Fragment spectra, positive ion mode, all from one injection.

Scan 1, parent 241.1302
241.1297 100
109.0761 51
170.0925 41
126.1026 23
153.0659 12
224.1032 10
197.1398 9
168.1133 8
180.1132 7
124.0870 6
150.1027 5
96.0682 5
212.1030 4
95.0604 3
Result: [M+H]+ of Anserine (C10H16N4O3); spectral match. Cn1cncc1CC(NC(=O)CCN)C(=O)O. RT = 16 s.
Peaks: 241.1297 C10H17N4O3+ (precursor); 224.1032 C10H14N3O3+; 212.1030 C9H14N3O3+; 197.1398 C9H17N4O+; 180.1132 C9H14N3O+; 170.0925 C7H12N3O2+ (*NC(Cc1cncn1C)C(=O)O); 168.1133 C8H14N3O+; 153.0659 C7H9N2O2+ (*C(Cc1cncn1C)C(=O)O); 150.1027 C8H12N3+; 126.1026 C6H12N3+; 124.0870 C6H10N3+; 109.0761 C6H9N2+; 95.0604 C5H7N2+ (*Cc1cncn1C)

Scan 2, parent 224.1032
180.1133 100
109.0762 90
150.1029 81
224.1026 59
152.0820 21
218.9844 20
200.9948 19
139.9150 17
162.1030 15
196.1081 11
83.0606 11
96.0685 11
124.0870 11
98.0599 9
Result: The ion is C10H14N3O3+. RT = 16 s.
Peaks: 224.1026 C10H14N3O3+ (precursor); 196.1081 C9H14N3O2+; 180.1133 C9H14N3O+; 162.1030 C9H12N3+; 152.0820 C7H10N3O+; 150.1029 C8H12N3+; 124.0870 C6H10N3+; 109.0762 C6H9N2+; 98.0599 C5H8NO+; 83.0606 C4H7N2+

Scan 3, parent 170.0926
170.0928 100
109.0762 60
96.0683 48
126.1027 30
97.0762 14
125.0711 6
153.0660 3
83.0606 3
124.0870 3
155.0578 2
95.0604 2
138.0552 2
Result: [M+H]+ of 3-methylhistidine (C7H11N3O2); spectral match. n1cc(CC(N)C(=O)O)n(C)c1 Ambiguous: 1-Methyl-L-histidine (Cn1cnc(CC(N)C(=O)O)c1) fits too. (Carboxylic acids and derivatives). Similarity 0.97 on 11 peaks. RT = 20 s.
Peaks: 170.0928 C7H12N3O2+ (precursor); 153.0660 C7H9N2O2+; 126.1027 C6H12N3+; 125.0711 C6H9N2O+; 124.0870 C6H10N3+; 109.0762 C6H9N2+; 97.0762 C5H9N2+; 95.0604 C5H7N2+; 83.0606 C4H7N2+

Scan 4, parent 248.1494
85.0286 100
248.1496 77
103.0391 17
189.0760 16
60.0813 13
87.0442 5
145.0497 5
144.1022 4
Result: CAR 4:0;O, C11H21NO5, [M+H]+ (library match). Compound class: acylcarnitine. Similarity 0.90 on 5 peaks. RT = 23 s.
Peaks: 248.1496 C11H22NO5+ (precursor); 189.0760 C8H13O5+; 144.1022 C7H14NO2+; 103.0391 C4H7O3+; 85.0286 C4H5O2+; 60.0813 C3H10N+

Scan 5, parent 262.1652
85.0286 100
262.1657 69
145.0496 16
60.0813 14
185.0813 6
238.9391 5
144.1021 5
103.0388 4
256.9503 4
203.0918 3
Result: Lipid: CAR 5:0;O (C12H23NO5, [M+H]+). RT = 26 s.
Peaks: 262.1657 C12H24NO5+ (precursor); 185.0813 C9H13O4+; 145.0496 C6H9O4+; 144.1021 C7H14NO2+; 103.0388 C4H7O3+; 85.0286 C4H5O2+; 60.0813 C3H10N+

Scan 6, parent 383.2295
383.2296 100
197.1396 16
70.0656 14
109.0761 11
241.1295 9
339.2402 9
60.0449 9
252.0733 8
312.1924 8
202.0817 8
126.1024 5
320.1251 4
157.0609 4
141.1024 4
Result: Ion formula probably C18H31N4O5+. RT = 30 s.
Peaks: 383.2296 C18H31N4O5+ (precursor); 339.2402 C17H31N4O3+; 312.1924 C15H26N3O4+; 241.1295 C10H17N4O3+; 202.0817 C7H12N3O4+; 197.1396 C9H17N4O+; 157.0609 C6H9N2O3+; 141.1024 C7H13N2O+; 126.1024 C6H12N3+; 109.0761 C6H9N2+; 70.0656 C4H8N+; 60.0449 C2H6NO+

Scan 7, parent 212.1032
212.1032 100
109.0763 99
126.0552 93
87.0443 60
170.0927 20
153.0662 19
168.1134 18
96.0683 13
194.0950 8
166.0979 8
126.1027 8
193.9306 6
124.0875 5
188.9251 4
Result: Best structure, with high confidence: N-Acetyl-3-methylhistidine, CC(=O)NC(Cc1cncn1C)C(=O)O (C9H13N3O3, [M+H]+). Likely class: Carboxylic acids and derivatives. RT = 33 s.
Candidates for C9H13N3O3 [M+H]+, with the chance of each: N-Acetyl-3-methylhistidine, CC(=O)NC(Cc1cncn1C)C(=O)O, p=95%; something else, p=5%
Peaks: 212.1032 C9H14N3O3+ (precursor); 170.0927 C7H12N3O2+; 168.1134 C8H14N3O+; 166.0979 C8H12N3O+; 153.0662 C7H9N2O2+ (*C(Cc1cncn1C)C(=O)O); 126.1027 C6H12N3+; 126.0552 C6H8NO2+; 124.0875 C6H10N3+; 109.0763 C6H9N2+; 87.0443 C4H7O2+

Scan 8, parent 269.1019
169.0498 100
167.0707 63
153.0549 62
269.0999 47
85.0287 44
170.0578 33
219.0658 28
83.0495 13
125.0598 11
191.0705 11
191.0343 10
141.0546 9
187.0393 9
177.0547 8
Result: Formula C13H16O6 ([M+H]+), rings plus double bonds: 6. No structure assigned. RT = 36 s.
Peaks: 269.0999 C13H17O6+ (precursor); 219.0658 C12H11O4+; 191.0705 C11H11O3+; 191.0343 C10H7O4+; 187.0393 C11H7O3+; 177.0547 C10H9O3+; 170.0578 C8H10O4+•; 169.0498 C8H9O4+; 167.0707 C9H11O3+; 153.0549 C8H9O3+; 141.0546 C7H9O3+; 125.0598 C7H9O2+; 85.0287 C4H5O2+; 83.0495 C5H7O+

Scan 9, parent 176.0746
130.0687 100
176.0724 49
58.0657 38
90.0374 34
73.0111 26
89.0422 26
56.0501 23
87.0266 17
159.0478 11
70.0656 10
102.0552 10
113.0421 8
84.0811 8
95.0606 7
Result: The ion is C7H14NO2S+. Likely class: Carboxylic acids and derivatives. RT = 38 s.
Peaks: 176.0724 C7H14NO2S+ (precursor); 159.0478 C7H11O2S+; 130.0687 C6H12NS+; 113.0421 C6H9S+; 102.0552 C4H8NO2+; 90.0374 C3H8NS+; 89.0422 C4H9S+; 87.0266 C4H7S+; 84.0811 C5H10N+; 73.0111 C3H5S+; 70.0656 C4H8N+; 58.0657 C3H8N+; 56.0501 C3H6N+

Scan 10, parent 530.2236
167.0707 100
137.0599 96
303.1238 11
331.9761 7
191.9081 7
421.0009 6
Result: Likely formula C24H32O12 ([M+NH4]+, ion C24H36NO12+). RT = 40 s.
Peaks: 303.1238 C17H19O5+; 167.0707 C9H11O3+; 137.0599 C8H9O2+

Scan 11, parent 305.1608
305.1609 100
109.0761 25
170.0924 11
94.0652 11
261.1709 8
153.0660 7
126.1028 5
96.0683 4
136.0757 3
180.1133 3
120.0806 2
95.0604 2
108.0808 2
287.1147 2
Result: Likely formula C15H20N4O3 ([M+H]+, ion C15H21N4O3+). Likely class: Carboxylic acids and derivatives. RT = 47 s.
Candidates for C15H20N4O3 [M+H]+, with the chance of each: Cc1cccn1CCC(=O)NC(Cc1cncn1C)C(=O)O (in silico), p=14%; Cc1ccn(CCC(=O)NC(Cc2cncn2C)C(=O)O)c1 (in silico), p=3%; something else, p=83%
Peaks: 305.1609 C15H21N4O3+ (precursor); 261.1709 C14H21N4O+; 180.1133 C9H14N3O+; 170.0924 C7H12N3O2+; 153.0660 C7H9N2O2+; 136.0757 C8H10NO+; 126.1028 C6H12N3+; 120.0806 C8H10N+; 109.0761 C6H9N2+; 108.0808 C7H10N+; 95.0604 C5H7N2+; 94.0652 C6H8N+

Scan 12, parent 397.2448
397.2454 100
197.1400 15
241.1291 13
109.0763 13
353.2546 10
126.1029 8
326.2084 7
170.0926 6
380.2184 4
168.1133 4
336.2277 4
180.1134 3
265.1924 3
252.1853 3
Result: The ion is C19H33N4O5+. RT = 58 s.
Peaks: 397.2454 C19H33N4O5+ (precursor); 380.2184 C19H30N3O5+; 353.2546 C18H33N4O3+; 336.2277 C18H30N3O3+; 326.2084 C16H28N3O4+; 265.1924 C15H25N2O2+; 241.1291 C10H17N4O3+; 197.1400 C9H17N4O+; 180.1134 C9H14N3O+; 170.0926 C7H12N3O2+; 168.1133 C8H14N3O+; 126.1029 C6H12N3+; 109.0763 C6H9N2+

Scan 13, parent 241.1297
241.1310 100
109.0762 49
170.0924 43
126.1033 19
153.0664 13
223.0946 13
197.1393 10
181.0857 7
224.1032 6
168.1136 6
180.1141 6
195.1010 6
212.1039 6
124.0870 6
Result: Formula C10H16N4O3, ion [M+H]+. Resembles Anserine (Cn1cncc1CC(NC(=O)CCN)C(=O)O) but not peak for peak; possibly an isomer. Belongs to Organic acids and derivatives > Peptidomimetics. RT = 86 s.
Peaks: 241.1310 C10H17N4O3+ (precursor); 224.1032 C10H14N3O3+; 212.1039 C9H14N3O3+; 197.1393 C9H17N4O+; 180.1141 C9H14N3O+; 170.0924 C7H12N3O2+; 168.1136 C8H14N3O+; 153.0664 C7H9N2O2+; 126.1033 C6H12N3+; 124.0870 C6H10N3+; 109.0762 C6H9N2+

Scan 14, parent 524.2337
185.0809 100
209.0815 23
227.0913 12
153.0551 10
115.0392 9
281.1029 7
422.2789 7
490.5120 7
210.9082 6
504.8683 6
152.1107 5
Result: Likely formula C22H34O13 ([M+NH4]+, ion C22H38NO13+). RT = 121 s.
Peaks: 281.1029 C14H17O6+; 227.0913 C11H15O5+; 209.0815 C11H13O4+; 185.0809 C9H13O4+; 153.0551 C8H9O3+; 115.0392 C5H7O3+

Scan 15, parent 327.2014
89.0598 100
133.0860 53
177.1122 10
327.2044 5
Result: The ion is C14H31O8+. Likely class: Organooxygen compounds. RT = 126 s.
Peaks: 327.2044 C14H31O8+ (precursor); 177.1122 C8H17O4+; 133.0860 C6H13O3+; 89.0598 C4H9O2+

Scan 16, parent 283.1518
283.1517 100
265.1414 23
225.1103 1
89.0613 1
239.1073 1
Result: The ion is C13H24NaO5+. RT = 133 s.
Peaks: 283.1517 C13H24NaO5+ (precursor); 265.1414 C13H22NaO4+; 225.1103 C10H18NaO4+

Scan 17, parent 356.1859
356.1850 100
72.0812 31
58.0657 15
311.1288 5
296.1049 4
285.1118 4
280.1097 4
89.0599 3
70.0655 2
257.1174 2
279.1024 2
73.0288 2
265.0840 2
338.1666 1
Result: The ion is C21H26NO4+. RT = 147 s.
Peaks: 356.1850 C21H26NO4+ (precursor); 311.1288 C19H19O4+; 296.1049 C18H16O4+•; 285.1118 C17H17O4+; 280.1097 C18H16O3+•; 279.1024 C18H15O3+; 257.1174 C16H17O3+; 73.0288 C3H5O2+; 72.0812 C4H10N+; 70.0655 C4H8N+; 58.0657 C3H8N+

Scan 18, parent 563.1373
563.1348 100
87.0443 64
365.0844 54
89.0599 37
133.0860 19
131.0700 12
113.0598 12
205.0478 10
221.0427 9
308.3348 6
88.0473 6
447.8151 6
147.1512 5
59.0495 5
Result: Likely formula C24H28O14 ([M+Na]+, ion C24H28NaO14+). Likely class: Tannins. RT = 158 s.
Candidates for C24H28O14 [M+Na]+, with the chance of each: COc1cc(C(=O)OCC2OC(Oc3c(OC)cc(C(=O)O)cc3OC)C(O)C(O)C2O)cc(OC)c1O, p=50%; COc1cc(C(=O)OCC2OC(OC(=O)c3cc(OC)c(O)c(OC)c3)C(O)C(O)C2O)cc(OC)c1O, p=11%; something else, p=39%
Peaks: 563.1348 C24H28NaO14+ (precursor); 365.0844 C15H18NaO9+; 221.0427 C9H10NaO5+; 205.0478 C9H10NaO4+; 133.0860 C6H13O3+; 131.0700 C6H11O3+; 113.0598 C6H9O2+; 89.0599 C4H9O2+; 87.0443 C4H7O2+; 59.0495 C3H7O+

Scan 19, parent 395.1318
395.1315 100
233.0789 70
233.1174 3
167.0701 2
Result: Likely formula C17H24O9 ([M+Na]+, ion C17H24NaO9+). RT = 165 s.
Peaks: 395.1315 C17H24NaO9+ (precursor); 233.0789 C11H14NaO4+

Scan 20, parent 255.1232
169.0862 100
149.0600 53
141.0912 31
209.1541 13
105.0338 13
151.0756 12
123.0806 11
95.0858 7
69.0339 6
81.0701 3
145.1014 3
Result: The ion is C13H19O5+. RT = 193 s.
Peaks: 169.0862 C9H13O3+; 151.0756 C9H11O2+; 149.0600 C9H9O2+; 141.0912 C8H13O2+; 123.0806 C8H11O+; 105.0338 C7H5O+; 95.0858 C7H11+; 69.0339 C4H5O+

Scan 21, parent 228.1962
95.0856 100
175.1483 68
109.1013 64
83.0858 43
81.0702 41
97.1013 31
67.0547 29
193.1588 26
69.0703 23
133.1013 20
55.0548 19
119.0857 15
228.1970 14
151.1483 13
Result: The ion is C13H26NO2+. RT = 245 s.
Peaks: 228.1970 C13H26NO2+ (precursor); 193.1588 C13H21O+; 175.1483 C13H19+; 151.1483 C11H19+; 133.1013 C10H13+; 119.0857 C9H11+; 109.1013 C8H13+; 97.1013 C7H13+; 95.0856 C7H11+; 83.0858 C6H11+; 81.0702 C6H9+; 69.0703 C5H9+; 67.0547 C5H7+; 55.0548 C4H7+

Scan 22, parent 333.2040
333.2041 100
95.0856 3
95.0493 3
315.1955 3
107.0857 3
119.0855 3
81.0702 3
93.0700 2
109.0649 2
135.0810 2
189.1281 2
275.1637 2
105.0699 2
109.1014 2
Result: The ion is C18H30NaO4+. Another ion of the same compound would help confirm this. RT = 249 s.
Peaks: 333.2041 C18H30NaO4+ (precursor); 189.1281 C13H17O+; 135.0810 C9H11O+; 119.0855 C9H11+; 109.1014 C8H13+; 109.0649 C7H9O+; 107.0857 C8H11+; 105.0699 C8H9+; 95.0856 C7H11+; 95.0493 C6H7O+; 93.0700 C7H9+; 81.0702 C6H9+

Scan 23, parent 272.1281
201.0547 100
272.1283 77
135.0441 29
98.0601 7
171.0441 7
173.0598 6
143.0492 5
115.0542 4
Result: [M+H]+ of C16H17NO3. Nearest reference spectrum Piperyline, O=C(C=CC=Cc1ccc2c(c1)OCO2)N1CCCC1; the fit is partial, so an isomer is as likely. RT = 252 s.
Peaks: 272.1283 C16H18NO3+ (precursor); 201.0547 C12H9O3+; 173.0598 C11H9O2+; 171.0441 C11H7O2+; 143.0492 C10H7O+; 135.0441 C8H7O2+; 115.0542 C9H7+; 98.0601 C5H8NO+

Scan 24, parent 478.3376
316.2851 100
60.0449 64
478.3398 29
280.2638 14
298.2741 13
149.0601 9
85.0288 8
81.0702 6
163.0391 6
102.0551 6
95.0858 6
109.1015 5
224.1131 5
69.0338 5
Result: The ion is C24H48NO8+. Likely class: Sphingolipids. RT = 263 s.
Peaks: 478.3398 C24H48NO8+ (precursor); 316.2851 C18H38NO3+; 298.2741 C18H36NO2+; 280.2638 C18H34NO+; 224.1131 C8H18NO6+; 163.0391 C9H7O3+; 149.0601 C9H9O2+; 109.1015 C8H13+; 102.0551 C4H8NO2+; 95.0858 C7H11+; 85.0288 C4H5O2+; 81.0702 C6H9+; 69.0338 C4H5O+; 60.0449 C2H6NO+

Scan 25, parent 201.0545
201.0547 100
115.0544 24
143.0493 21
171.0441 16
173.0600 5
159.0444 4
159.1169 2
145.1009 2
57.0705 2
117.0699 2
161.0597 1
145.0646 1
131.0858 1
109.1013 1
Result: The ion is C12H9O3+. Likely class: Benzodioxoles. RT = 272 s.
Peaks: 201.0547 C12H9O3+ (precursor); 173.0600 C11H9O2+; 171.0441 C11H7O2+; 159.0444 C10H7O2+; 145.0646 C10H9O+; 143.0493 C10H7O+; 117.0699 C9H9+; 115.0544 C9H7+

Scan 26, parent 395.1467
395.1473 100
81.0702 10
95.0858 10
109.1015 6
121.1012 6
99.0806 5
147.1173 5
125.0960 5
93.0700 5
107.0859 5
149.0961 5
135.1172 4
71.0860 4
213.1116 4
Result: Likely formula C21H24O6 ([M+Na]+, ion C21H24NaO6+). RT = 309 s.
Peaks: 395.1473 C21H24NaO6+ (precursor); 213.1116 C11H17O4+; 149.0961 C10H13O+; 147.1173 C11H15+; 135.1172 C10H15+; 125.0960 C8H13O+; 121.1012 C9H13+; 109.1015 C8H13+; 107.0859 C8H11+; 99.0806 C6H11O+; 95.0858 C7H11+; 93.0700 C7H9+; 81.0702 C6H9+; 71.0860 C5H11+

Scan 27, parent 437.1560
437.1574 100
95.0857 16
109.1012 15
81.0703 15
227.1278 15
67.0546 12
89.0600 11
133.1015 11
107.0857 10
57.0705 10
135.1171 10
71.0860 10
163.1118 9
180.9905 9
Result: Likely formula C23H26O7 ([M+Na]+, ion C23H26NaO7+). RT = 316 s.
Peaks: 437.1574 C23H26NaO7+ (precursor); 227.1278 C12H19O4+; 163.1118 C11H15O+; 135.1171 C10H15+; 133.1015 C10H13+; 109.1012 C8H13+; 107.0857 C8H11+; 95.0857 C7H11+; 89.0600 C4H9O2+; 81.0703 C6H9+; 71.0860 C5H11+; 67.0546 C5H7+; 57.0705 C4H9+

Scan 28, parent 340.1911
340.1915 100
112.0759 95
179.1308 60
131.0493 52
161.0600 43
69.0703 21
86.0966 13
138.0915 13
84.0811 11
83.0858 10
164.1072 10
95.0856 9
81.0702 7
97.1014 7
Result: The ion is C21H26NO3+. Likely class: Benzodioxoles. RT = 317 s.
Peaks: 340.1915 C21H26NO3+ (precursor); 179.1308 C11H17NO+•; 164.1072 C10H14NO+; 161.0600 C10H9O2+; 138.0915 C8H12NO+; 131.0493 C9H7O+; 112.0759 C6H10NO+; 97.1014 C7H13+; 95.0856 C7H11+; 86.0966 C5H12N+; 84.0811 C5H10N+; 83.0858 C6H11+; 81.0702 C6H9+; 69.0703 C5H9+

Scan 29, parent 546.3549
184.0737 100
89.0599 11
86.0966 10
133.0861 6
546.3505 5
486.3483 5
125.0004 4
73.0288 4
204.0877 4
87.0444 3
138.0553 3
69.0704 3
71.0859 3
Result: Level 3: LPC 20:3 | C28H52NO7P | [M+H]+. RT = 320 s.
Peaks: 546.3505 C28H53NO7P+ (precursor); 184.0737 C5H15NO4P+; 125.0004 C2H6O4P+; 86.0966 C5H12N+

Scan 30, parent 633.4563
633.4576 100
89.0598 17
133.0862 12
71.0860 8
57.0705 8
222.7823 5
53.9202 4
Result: Likely formula C32H66O10 ([M+Na]+, ion C32H66NaO10+). Likely class: Organooxygen compounds. Another ion of the same compound would help confirm this. RT = 375 s.
Peaks: 633.4576 C32H66NaO10+ (precursor); 133.0862 C6H13O3+; 89.0598 C4H9O2+; 71.0860 C5H11+; 57.0705 C4H9+

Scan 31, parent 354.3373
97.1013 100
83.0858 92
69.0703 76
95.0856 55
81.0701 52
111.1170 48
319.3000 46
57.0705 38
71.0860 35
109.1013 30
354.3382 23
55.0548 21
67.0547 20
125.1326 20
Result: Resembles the [M+H]+ spectrum of FA 22:1 amide (m/z 338.3417); the precursor differs by +O. Formula C22H43NO2, [M+H]+. Reads as an extra oxygen (hydroxylated or oxidized form). The formula is firmer than the structure. RT = 391 s.
Peaks: 354.3382 C22H44NO2+ (precursor); 319.3000 C22H39O+; 125.1326 C9H17+; 111.1170 C8H15+; 109.1013 C8H13+; 97.1013 C7H13+; 95.0856 C7H11+; 83.0858 C6H11+; 81.0701 C6H9+; 71.0860 C5H11+; 69.0703 C5H9+; 67.0547 C5H7+; 57.0705 C4H9+; 55.0548 C4H7+

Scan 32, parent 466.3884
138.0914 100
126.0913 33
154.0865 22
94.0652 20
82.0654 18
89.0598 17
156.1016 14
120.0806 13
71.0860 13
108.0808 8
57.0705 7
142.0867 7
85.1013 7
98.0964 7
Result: Precursor ion composition C28H52NO4+; no structure assigned. RT = 395 s.
Peaks: 156.1016 C8H14NO2+; 154.0865 C8H12NO2+; 142.0867 C7H12NO2+; 138.0914 C8H12NO+; 126.0913 C7H12NO+; 120.0806 C8H10N+; 108.0808 C7H10N+; 98.0964 C6H12N+; 94.0652 C6H8N+; 85.1013 C6H13+; 82.0654 C5H8N+; 71.0860 C5H11+; 57.0705 C4H9+

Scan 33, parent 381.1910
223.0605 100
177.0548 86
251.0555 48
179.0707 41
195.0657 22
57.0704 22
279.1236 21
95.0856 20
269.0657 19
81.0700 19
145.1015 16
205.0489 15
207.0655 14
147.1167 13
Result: Ion formula probably C20H29O7+. RT = 398 s.
Peaks: 279.1236 C15H19O5+; 269.0657 C12H13O7+; 251.0555 C12H11O6+; 223.0605 C11H11O5+; 207.0655 C11H11O4+; 205.0489 C11H9O4+; 195.0657 C10H11O4+; 179.0707 C10H11O3+; 177.0548 C10H9O3+; 147.1167 C11H15+; 145.1015 C11H13+; 95.0856 C7H11+; 81.0700 C6H9+; 57.0704 C4H9+

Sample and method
Sample origin: Homo sapiens
Instrument: Q Exactive
Run details: time: day 7; treatment: bacteriophage therapy with antibiotics; material: saliva swab; method: C18 reverse phase, positive ESI, Q Exactive; extract: methanol-water (4:1); clinical group: Staphylococcus aureus device infection
Title: Bacteriophage
Keywords: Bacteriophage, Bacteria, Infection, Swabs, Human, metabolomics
